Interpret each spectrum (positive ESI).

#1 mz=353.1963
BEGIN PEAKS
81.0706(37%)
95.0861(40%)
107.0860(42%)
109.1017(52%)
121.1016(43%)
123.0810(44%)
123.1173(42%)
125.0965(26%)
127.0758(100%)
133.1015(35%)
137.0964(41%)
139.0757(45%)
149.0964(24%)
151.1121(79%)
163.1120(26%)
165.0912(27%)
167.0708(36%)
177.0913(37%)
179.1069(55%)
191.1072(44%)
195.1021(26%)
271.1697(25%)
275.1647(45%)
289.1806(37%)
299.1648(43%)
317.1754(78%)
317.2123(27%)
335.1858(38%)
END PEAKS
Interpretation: Peaks explained: 151.1121 C10H15O+, 127.0758 C7H11O2+. Ion formula C19H29O6+; adduct and structure open. Elutes at 784 s.

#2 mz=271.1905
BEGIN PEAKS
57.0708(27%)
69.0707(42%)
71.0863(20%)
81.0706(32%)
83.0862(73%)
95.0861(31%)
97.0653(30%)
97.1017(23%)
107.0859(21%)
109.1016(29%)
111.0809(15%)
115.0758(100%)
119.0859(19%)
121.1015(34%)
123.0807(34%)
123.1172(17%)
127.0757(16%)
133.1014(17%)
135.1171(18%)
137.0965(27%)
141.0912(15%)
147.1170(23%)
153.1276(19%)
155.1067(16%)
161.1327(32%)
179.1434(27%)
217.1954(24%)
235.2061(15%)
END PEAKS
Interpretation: Main product ions: 115.0758 C6H11O2+, 83.0862 C6H11+, 69.0707 C5H9+. Likely formula C15H26O4 ([M+H]+, ion C15H27O4+). Elutes at 784 s.

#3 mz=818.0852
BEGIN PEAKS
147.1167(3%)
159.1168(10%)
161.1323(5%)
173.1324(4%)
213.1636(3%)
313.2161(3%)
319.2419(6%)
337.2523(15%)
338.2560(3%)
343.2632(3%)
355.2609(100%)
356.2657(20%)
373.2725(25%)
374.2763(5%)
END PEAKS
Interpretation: Unassigned. Elutes at 784 s.

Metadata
Source: Mus musculus
Instrument: Q-Exactive
Study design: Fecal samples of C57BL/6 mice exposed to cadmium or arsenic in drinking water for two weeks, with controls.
Method: nanoLC Q-Exactive positive DDA
Medium: drinking water
Material: feces
Strain: C57BL/6
Time: 2 weeks exposure
Project: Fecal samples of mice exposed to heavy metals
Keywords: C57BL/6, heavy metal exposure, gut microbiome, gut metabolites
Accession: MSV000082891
